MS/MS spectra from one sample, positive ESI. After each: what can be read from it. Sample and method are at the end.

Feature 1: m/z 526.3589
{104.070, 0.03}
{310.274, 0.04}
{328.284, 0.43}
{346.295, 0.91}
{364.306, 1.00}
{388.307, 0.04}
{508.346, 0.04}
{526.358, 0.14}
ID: Ion C25H52NO10+, likely [M+H]+ of C25H51NO10; structure open. Class: Fatty Acyls. Retention time: 574 s.
Assigned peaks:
- 328.284 C19H38NO3+
- 346.295 C19H40NO4+
- 364.306 C19H42NO5+
- 508.346 C25H50NO9+ (loss of H2O)
- 526.358 C25H52NO10+ precursor

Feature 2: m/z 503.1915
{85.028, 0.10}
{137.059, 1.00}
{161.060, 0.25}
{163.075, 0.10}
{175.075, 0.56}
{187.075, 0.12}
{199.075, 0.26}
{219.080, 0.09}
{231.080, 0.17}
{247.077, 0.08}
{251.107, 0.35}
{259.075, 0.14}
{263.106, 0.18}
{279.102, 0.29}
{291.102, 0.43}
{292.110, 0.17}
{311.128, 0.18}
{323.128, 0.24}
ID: The ion is C26H31O10+. Retention time: 574 s.
Assigned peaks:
- 85.028 C4H5O2+
- 137.059 C8H9O2+
- 161.060 C10H9O2+
- 163.075 C10H11O2+
- 175.075 C11H11O2+
- 187.075 C12H11O2+
- 199.075 C13H11O2+
- 219.080 C16H11O+
- 231.080 C17H11O+
- 251.107 C17H15O2+
- 259.075 C18H11O2+
- 263.106 C18H15O2+

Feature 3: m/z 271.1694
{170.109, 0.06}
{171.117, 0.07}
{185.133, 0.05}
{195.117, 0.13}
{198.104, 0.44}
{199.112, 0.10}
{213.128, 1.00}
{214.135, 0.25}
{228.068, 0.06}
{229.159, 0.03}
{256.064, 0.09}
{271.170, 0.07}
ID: The ion is C18H23O2+. Retention time: 577 s.
Assigned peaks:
- 171.117 C13H15+
- 185.133 C14H17+ (loss of C4H6O2)
- 195.117 C15H15+ (loss of C3H8O2)
- 198.104 C14H14O+•
- 199.112 C14H15O+ (loss of C4H8O)
- 213.128 C15H17O+ (loss of C3H6O)
- 214.135 C15H18O+•
- 271.170 C18H23O2+ precursor

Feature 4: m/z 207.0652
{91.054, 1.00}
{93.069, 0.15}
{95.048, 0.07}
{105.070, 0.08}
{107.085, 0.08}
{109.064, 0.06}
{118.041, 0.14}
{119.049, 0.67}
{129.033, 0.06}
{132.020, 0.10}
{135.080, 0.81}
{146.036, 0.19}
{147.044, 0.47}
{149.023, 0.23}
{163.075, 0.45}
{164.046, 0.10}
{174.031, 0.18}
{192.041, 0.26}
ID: The ion is C11H11O4+. Class: Cinnamic acids and derivatives. Retention time: 577 s.
Assigned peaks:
- 91.054 C7H7+
- 93.069 C7H9+
- 95.048 C6H7O+
- 105.070 C8H9+
- 107.085 C8H11+ (loss of C3O4)
- 109.064 C7H9O+ (loss of C4H2O3)
- 118.041 C8H6O+•
- 119.049 C8H7O+ (loss of C3H4O3)
- 129.033 C9H5O+ (loss of C2H6O3)
- 135.080 C9H11O+ (loss of C2O3)
- 146.036 C9H6O2+•
- 147.044 C9H7O2+ (loss of C2H4O2)
- 149.023 C8H5O3+ (loss of C3H6O)
- 163.075 C10H11O2+ (loss of CO2)
- 174.031 C10H6O3+•
- 192.041 C10H8O4+•

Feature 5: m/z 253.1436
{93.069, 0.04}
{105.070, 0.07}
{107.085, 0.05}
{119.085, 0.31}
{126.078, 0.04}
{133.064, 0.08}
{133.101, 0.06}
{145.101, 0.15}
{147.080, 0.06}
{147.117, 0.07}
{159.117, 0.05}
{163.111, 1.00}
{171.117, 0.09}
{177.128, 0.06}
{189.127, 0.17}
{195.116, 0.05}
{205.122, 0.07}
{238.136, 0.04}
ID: Ion C14H21O4+, likely [M+H]+ of C14H20O4; structure open. Retention time: 577 s.
Assigned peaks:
- 93.069 C7H9+
- 105.070 C8H9+
- 107.085 C8H11+
- 119.085 C9H11+
- 133.064 C9H9O+
- 133.101 C10H13+
- 145.101 C11H13+
- 147.080 C10H11O+
- 147.117 C11H15+
- 159.117 C12H15+ (loss of C2H6O4)
- 163.111 C11H15O+ (loss of C3H6O3)
- 171.117 C13H15+ (loss of CH6O4)
- 177.128 C12H17O+ (loss of C2H4O3)
- 189.127 C13H17O+ (loss of CH2O2 + H2O)
- 205.122 C13H17O2+ (loss of CH4O2)

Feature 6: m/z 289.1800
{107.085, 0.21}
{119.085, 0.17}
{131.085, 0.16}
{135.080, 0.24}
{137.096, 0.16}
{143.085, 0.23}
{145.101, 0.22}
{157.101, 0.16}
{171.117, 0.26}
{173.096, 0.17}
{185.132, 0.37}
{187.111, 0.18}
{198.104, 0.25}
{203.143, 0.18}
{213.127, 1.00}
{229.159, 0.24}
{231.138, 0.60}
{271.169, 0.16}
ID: The ion is C18H25O3+. Retention time: 577 s.
Assigned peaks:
- 107.085 C8H11+
- 119.085 C9H11+
- 131.085 C10H11+
- 135.080 C9H11O+
- 137.096 C9H13O+
- 143.085 C11H11+
- 145.101 C11H13+
- 157.101 C12H13+
- 171.117 C13H15+
- 173.096 C12H13O+
- 185.132 C14H17+
- 187.111 C13H15O+
- 198.104 C14H14O+•
- 203.143 C14H19O+ (loss of C4H6O2)
- 213.127 C15H17O+ (loss of C3H8O2)
- 229.159 C16H21O+ (loss of C2H4O2)
- 231.138 C15H19O2+ (loss of C3H6O)
- 271.169 C18H23O2+ (loss of H2O)

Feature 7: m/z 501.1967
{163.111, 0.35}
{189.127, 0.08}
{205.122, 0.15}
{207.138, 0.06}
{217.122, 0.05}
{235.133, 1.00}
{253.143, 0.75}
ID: The ion is C23H33O12+. Retention time: 577 s.
Assigned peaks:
- 163.111 C11H15O+
- 189.127 C13H17O+
- 205.122 C13H17O2+
- 207.138 C13H19O2+
- 217.122 C14H17O2+
- 235.133 C14H19O3+
- 253.143 C14H21O4+

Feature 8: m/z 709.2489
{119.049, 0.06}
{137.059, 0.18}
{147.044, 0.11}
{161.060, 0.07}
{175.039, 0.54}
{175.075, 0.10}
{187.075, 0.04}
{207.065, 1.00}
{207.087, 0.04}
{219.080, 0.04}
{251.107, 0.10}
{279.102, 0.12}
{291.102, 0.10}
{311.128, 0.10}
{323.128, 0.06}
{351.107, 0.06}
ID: The ion is C37H41O14+. Class: 2-arylbenzofuran flavonoids. Retention time: 578 s.
Assigned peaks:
- 119.049 C8H7O+
- 137.059 C8H9O2+
- 147.044 C9H7O2+
- 161.060 C10H9O2+
- 175.039 C10H7O3+
- 175.075 C11H11O2+
- 207.065 C11H11O4+
- 251.107 C17H15O2+

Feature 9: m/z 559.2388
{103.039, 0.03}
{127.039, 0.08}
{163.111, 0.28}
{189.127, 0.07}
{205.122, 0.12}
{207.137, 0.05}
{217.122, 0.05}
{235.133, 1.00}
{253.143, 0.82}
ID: The ion is C26H39O13+. Retention time: 580 s.
Assigned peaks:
- 127.039 C6H7O3+
- 163.111 C11H15O+
- 189.127 C13H17O+
- 205.122 C13H17O2+
- 207.137 C13H19O2+
- 217.122 C14H17O2+
- 235.133 C14H19O3+
- 253.143 C14H21O4+

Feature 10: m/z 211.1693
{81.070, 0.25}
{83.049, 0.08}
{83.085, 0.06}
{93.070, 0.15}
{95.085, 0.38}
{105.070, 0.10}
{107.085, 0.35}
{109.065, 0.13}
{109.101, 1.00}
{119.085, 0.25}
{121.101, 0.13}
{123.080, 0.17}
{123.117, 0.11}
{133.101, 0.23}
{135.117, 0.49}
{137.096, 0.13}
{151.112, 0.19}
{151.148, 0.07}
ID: The ion is C13H23O2+. Retention time: 583 s.
Assigned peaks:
- 81.070 C6H9+
- 83.049 C5H7O+
- 83.085 C6H11+
- 93.070 C7H9+
- 95.085 C7H11+
- 105.070 C8H9+
- 107.085 C8H11+
- 109.065 C7H9O+
- 109.101 C8H13+
- 121.101 C9H13+ (loss of C4H10O2)
- 123.080 C8H11O+ (loss of C5H12O)
- 123.117 C9H15+ (loss of C4H8O2)
- 133.101 C10H13+ (loss of C3H10O2)
- 135.117 C10H15+ (loss of C3H8O2)
- 137.096 C9H13O+ (loss of C4H10O)
- 151.112 C10H15O+ (loss of C3H8O)
- 151.148 C11H19+ (loss of C2H4O2)

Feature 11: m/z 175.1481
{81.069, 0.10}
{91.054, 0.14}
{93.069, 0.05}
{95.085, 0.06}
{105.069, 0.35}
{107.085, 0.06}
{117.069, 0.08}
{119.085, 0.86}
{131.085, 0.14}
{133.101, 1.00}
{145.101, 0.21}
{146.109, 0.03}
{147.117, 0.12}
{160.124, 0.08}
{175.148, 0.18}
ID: The ion is C13H19+. Retention time: 584 s.
Assigned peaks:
- 81.069 C6H9+ (loss of C7H10)
- 91.054 C7H7+ (loss of C6H12)
- 93.069 C7H9+ (loss of C6H10)
- 95.085 C7H11+ (loss of C6H8)
- 105.069 C8H9+ (loss of C5H10)
- 107.085 C8H11+ (loss of C5H8)
- 117.069 C9H9+ (loss of C4H10)
- 119.085 C9H11+ (loss of C4H8)
- 131.085 C10H11+ (loss of C3H8)
- 133.101 C10H13+ (loss of C3H6)
- 145.101 C11H13+ (loss of C2H6)
- 147.117 C11H15+ (loss of C2H4)
- 175.148 C13H19+ precursor

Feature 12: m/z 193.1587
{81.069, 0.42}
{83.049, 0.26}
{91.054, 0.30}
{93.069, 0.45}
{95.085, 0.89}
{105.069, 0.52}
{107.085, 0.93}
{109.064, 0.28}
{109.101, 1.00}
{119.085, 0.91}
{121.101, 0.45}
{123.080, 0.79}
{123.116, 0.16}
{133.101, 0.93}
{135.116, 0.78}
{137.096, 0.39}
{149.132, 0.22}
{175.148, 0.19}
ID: The ion is C13H21O+. Retention time: 585 s.
Assigned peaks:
- 81.069 C6H9+
- 83.049 C5H7O+
- 91.054 C7H7+
- 93.069 C7H9+
- 95.085 C7H11+ (loss of C6H10O)
- 105.069 C8H9+ (loss of C5H12O)
- 107.085 C8H11+ (loss of C5H10O)
- 109.064 C7H9O+ (loss of C6H12)
- 109.101 C8H13+ (loss of C5H8O)
- 119.085 C9H11+ (loss of C4H10O)
- 121.101 C9H13+ (loss of C4H8O)
- 123.080 C8H11O+ (loss of C5H10)
- 123.116 C9H15+ (loss of C4H6O)
- 133.101 C10H13+ (loss of C3H8O)
- 135.116 C10H15+ (loss of C3H6O)
- 137.096 C9H13O+ (loss of C4H8)
- 149.132 C11H17+ (loss of C2H4O)
- 175.148 C13H19+ (loss of H2O)

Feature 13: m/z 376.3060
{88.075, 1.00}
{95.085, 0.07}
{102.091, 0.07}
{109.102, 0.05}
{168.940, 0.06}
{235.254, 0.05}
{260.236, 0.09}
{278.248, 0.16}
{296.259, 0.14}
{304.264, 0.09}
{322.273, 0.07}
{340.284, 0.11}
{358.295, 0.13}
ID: Ion C20H42NO5+, likely [M+H]+ of C20H41NO5; structure open. Retention time: 587 s.
Assigned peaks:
- 88.075 C4H10NO+
- 95.085 C7H11+
- 102.091 C5H12NO+
- 260.236 C18H30N+
- 322.273 C20H36NO2+ (loss of 3 H2O)
- 340.284 C20H38NO3+ (loss of 2 H2O)
- 358.295 C20H40NO4+ (loss of H2O)

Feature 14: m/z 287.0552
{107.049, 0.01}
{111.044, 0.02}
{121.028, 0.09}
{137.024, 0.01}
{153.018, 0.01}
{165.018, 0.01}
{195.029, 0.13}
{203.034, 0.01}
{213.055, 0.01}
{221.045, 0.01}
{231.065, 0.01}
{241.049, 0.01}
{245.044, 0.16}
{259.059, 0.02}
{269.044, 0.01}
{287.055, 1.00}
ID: The ion is C15H11O6+. Class: Coumarins and derivatives. Retention time: 587 s.
Assigned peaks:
- 121.028 C7H5O2+
- 153.018 C7H5O4+
- 195.029 C9H7O5+ (loss of C6H4O)
- 231.065 C13H11O4+ (loss of C2O2)
- 241.049 C14H9O4+ (loss of CH2O2)
- 245.044 C13H9O5+ (loss of C2H2O)
- 259.059 C14H11O5+ (loss of CO)
- 269.044 C15H9O5+ (loss of H2O)
- 287.055 C15H11O6+ precursor

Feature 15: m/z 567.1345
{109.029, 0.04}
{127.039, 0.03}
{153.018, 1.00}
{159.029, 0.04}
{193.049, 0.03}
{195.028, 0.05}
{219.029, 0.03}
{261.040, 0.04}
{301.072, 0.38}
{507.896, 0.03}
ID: Not annotated. Retention time: 589 s.

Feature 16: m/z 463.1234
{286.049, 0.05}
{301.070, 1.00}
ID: The ion is C22H23O11+. Class: Flavonoids. Retention time: 591 s.
Assigned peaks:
- 301.070 C16H13O6+

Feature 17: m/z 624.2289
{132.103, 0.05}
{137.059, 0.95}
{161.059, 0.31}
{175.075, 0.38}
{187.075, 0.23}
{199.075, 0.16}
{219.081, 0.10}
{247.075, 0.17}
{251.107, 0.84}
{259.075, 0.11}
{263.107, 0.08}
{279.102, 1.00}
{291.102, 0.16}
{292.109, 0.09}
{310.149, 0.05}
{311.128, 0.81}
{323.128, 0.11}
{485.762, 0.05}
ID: Ion C29H38NO14+, likely [M+NH4]+ of C29H34O14; structure open. Class: 2-arylbenzofuran flavonoids. Retention time: 593 s.
Assigned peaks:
- 137.059 C8H9O2+
- 161.059 C10H9O2+
- 175.075 C11H11O2+
- 187.075 C12H11O2+
- 199.075 C13H11O2+
- 247.075 C17H11O2+
- 251.107 C17H15O2+
- 259.075 C18H11O2+
- 263.107 C18H15O2+
- 279.102 C18H15O3+
- 310.149 C12H24NO8+
Ranked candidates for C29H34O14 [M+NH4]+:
- COc1cc(C2Oc3c(OC)cc(C=CCOC4OC(COC(=O)CC(=O)O)C(O)C(O)C4O)cc3C2CO)ccc1O (in silico): 0.10
- other: 0.90

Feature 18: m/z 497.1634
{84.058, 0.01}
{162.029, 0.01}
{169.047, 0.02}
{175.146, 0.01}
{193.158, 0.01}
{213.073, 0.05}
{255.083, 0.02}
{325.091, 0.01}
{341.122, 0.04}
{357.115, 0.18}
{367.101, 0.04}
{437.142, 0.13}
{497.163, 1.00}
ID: Ion C21H30NaO12+, likely [M+Na]+ of C21H30O12; structure open. Retention time: 593 s.
Assigned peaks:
- 169.047 C6H10NaO4+
- 193.158 C13H21O+
- 213.073 C8H14NaO5+
- 255.083 C10H16NaO6+
- 325.091 C15H17O8+
- 341.122 C16H21O8+
- 357.115 C14H22NaO9+
- 367.101 C17H19O9+
- 437.142 C21H25O10+ (loss of H5NaO2)
- 497.163 C21H30NaO12+ precursor

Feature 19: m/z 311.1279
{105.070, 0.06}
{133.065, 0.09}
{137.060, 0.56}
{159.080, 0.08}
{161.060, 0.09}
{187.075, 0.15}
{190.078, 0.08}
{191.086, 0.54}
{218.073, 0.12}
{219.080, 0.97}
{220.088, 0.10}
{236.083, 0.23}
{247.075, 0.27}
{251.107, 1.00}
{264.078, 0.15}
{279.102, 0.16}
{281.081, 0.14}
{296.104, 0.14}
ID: The ion is C19H19O4+. Retention time: 596 s.
Assigned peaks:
- 105.070 C8H9+
- 133.065 C9H9O+
- 137.060 C8H9O2+
- 159.080 C11H11O+
- 161.060 C10H9O2+
- 187.075 C12H11O2+
- 191.086 C15H11+
- 218.073 C16H10O+•
- 219.080 C16H11O+ (loss of C3H8O3)
- 236.083 C16H12O2+•
- 247.075 C17H11O2+ (loss of C2H8O2)
- 251.107 C17H15O2+ (loss of C2H4O2)
- 264.078 C17H12O3+•

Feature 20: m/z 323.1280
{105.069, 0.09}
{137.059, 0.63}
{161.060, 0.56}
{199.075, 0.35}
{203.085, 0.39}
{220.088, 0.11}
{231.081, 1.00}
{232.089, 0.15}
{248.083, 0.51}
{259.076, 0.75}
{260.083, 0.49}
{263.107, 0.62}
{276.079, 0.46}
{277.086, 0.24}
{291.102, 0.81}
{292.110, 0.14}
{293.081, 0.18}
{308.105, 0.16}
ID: The ion is C20H19O4+. Retention time: 596 s.
Assigned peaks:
- 105.069 C8H9+
- 137.059 C8H9O2+
- 161.060 C10H9O2+
- 199.075 C13H11O2+
- 203.085 C16H11+
- 220.088 C16H12O+•
- 231.081 C17H11O+ (loss of C3H8O3)
- 232.089 C17H12O+•
- 248.083 C17H12O2+•
- 259.076 C18H11O2+ (loss of C2H8O2)
- 277.086 C18H13O3+ (loss of C2H6O)

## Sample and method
Sample origin: Sorghum bicolor
Instrument: Orbitrap Fusion
Strain: accession PI56
Method: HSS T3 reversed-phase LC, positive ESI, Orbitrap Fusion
Material: root
Dataset: Sorghum Root Metabolomics
